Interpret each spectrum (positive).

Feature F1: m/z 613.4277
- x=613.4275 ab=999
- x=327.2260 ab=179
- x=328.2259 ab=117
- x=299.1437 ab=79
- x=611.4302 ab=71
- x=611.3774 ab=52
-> Likely formula C32H62O9 ([M+Na]+, ion C32H62NaO9+). Likely class: Fatty Acyls. Another ion of the same compound would help confirm this. Observed at 8.3 min.

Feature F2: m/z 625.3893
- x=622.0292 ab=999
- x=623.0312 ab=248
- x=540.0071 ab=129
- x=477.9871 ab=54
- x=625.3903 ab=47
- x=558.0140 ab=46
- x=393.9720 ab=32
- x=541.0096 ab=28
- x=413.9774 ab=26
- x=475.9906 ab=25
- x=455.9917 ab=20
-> Unassigned. Observed at 8.7 min.

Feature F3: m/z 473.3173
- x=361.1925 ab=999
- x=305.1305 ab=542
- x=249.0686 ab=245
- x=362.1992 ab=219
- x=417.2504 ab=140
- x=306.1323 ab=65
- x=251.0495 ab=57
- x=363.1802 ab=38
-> Likely formula C29H45O3P ([M+H]+, ion C29H46O3P+). Observed at 9.0 min.
Candidates for C29H45O3P [M+H]+, with the chance of each: 0.25 CC(C)(C)c1ccc(OP(C)(=O)Oc2ccc(C(C)(C)C)cc2C(C)(C)C)c(C(C)(C)C)c1 | 0.14 bis(2,4-ditert-butylphenyl) methyl phosphite, COP(Oc1ccc(C(C)(C)C)cc1C(C)(C)C)Oc1ccc(C(C)(C)C)cc1C(C)(C)C | 0.11 Cc1cc(C(C)(C)C)c(OP(O)Oc2ccc(C(C)(C)C)cc2C(C)(C)C)c(C(C)(C)C)c1 | 0.50 other
Fragment ions: 305.1305: C17H22O3P+ (loss of C12H24) | 361.1925: C21H30O3P+ (loss of C8H16) | 362.1992: C21H31O3P+•

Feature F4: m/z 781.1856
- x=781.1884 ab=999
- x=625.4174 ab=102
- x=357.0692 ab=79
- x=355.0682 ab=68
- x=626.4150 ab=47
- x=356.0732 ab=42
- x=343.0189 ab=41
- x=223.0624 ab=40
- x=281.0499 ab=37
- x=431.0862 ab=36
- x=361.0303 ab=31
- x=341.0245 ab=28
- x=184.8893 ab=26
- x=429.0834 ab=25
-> No annotation. Observed at 9.7 min.

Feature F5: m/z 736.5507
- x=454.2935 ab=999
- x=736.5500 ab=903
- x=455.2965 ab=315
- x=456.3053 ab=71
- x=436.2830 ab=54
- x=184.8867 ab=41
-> Likely formula C44H75NO6 ([M+Na]+, ion C44H75NNaO6+). Observed at 9.9 min.
Candidates for C44H75NO6 [M+Na]+, with the chance of each: 0.08 CCCCCCCCC=CCCCCCCCC(=O)OC1CCC2(C)C(CCC3C2CC(O)C2(C)C(C(C)CCC(=O)NCC(=O)O)CCC32)C1 (in silico) | 0.05 CCCCCCCCC=CCCCCCCCC(=O)OC1CC2C(CCC3CC(O)CCC32C)C2CCC(C(C)CCC(=O)NCC(=O)O)C12C (in silico) | 0.03 CCCCCCCCC=CCCCCCCCC(=O)OC1CC2CC(O)CCC2(C)C2CCC3(C)C(C(C)CCC(=O)NCC(=O)O)CCC3C12 (in silico) | 0.84 other
Fragment ions: 436.2830: C26H39NNaO3+ | 456.3053: C26H43NNaO4+ | 736.5500: C44H75NNaO6+ (precursor)

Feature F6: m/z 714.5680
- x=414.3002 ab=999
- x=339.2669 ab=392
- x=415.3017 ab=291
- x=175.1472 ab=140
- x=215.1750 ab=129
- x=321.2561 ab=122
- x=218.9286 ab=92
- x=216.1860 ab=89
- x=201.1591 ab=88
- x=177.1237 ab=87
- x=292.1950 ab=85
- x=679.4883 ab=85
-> Likely formula C44H75NO6 ([M+H]+, ion C44H76NO6+). Observed at 9.9 min.
Candidates for C44H75NO6 [M+H]+, with the chance of each: 0.10 CCCCCCCCC=CCCCCCCCC(=O)OC1CCC2(C)C(CCC3C2CC(O)C2(C)C(C(C)CCC(=O)NCC(=O)O)CCC32)C1 (in silico) | 0.03 CCCCCCCCC=CCCCCCCCC(=O)OC1CC2C(CCC3CC(O)CCC32C)C2CCC(C(C)CCC(=O)NCC(=O)O)C12C (in silico) | 0.87 other
Fragment ions: 175.1472: C13H19+ | 321.2561: C24H33+ | 339.2669: C24H35O+ | 414.3002: C26H40NO3+

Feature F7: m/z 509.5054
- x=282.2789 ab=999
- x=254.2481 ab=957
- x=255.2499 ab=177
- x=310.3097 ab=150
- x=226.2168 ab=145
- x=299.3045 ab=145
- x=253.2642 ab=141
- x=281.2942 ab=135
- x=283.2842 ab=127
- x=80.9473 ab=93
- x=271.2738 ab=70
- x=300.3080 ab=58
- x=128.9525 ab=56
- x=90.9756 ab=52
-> Likely formula C32H64N2O2 ([M+H]+, ion C32H65N2O2+). Observed at 10.5 min.
Candidates for C32H64N2O2 [M+H]+, with the chance of each: 0.50 N-[2-(tetradecanoylamino)ethyl]hexadecanamide, CCCCCCCCCCCCCCCC(=O)NCCNC(=O)CCCCCCCCCCCCC | 0.50 other
Fragment ions: 226.2168: C14H28NO+ | 253.2642: C16H33N2+ | 254.2481: C16H32NO+ | 271.2738: C16H35N2O+ | 281.2942: C18H37N2+ | 282.2789: C18H36NO+ | 299.3045: C18H39N2O+ | 310.3097: C20H40NO+ (loss of C12H25NO)

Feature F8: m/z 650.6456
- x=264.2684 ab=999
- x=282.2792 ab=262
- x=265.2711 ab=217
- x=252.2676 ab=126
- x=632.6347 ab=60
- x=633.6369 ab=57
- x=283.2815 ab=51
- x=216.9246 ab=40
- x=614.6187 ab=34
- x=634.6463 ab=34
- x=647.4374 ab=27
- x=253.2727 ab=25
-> Head-group and chain ions give ceramide: Cer 18:1;O2/24:0, C42H83NO3, [M+H]+. Observed at 10.8 min.
Fragment ions: 252.2676: C17H34N+ | 264.2684: C18H34N+ | 282.2792: C18H36NO+ | 632.6347: C42H82NO2+ (loss of H2O)

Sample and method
Organism or sample type: Homo sapiens
MS platform: maXis
Preparation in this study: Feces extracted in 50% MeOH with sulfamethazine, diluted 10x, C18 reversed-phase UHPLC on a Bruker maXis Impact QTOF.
Treatment: no buffer
Material: feces
Clinical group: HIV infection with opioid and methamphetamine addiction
Extract: 50% methanol
Method: C18 RP-UHPLC, Bruker maXis Impact
Title: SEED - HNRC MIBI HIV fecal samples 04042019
Tags: CMI, SEED, HIV, fecal, Human
MassIVE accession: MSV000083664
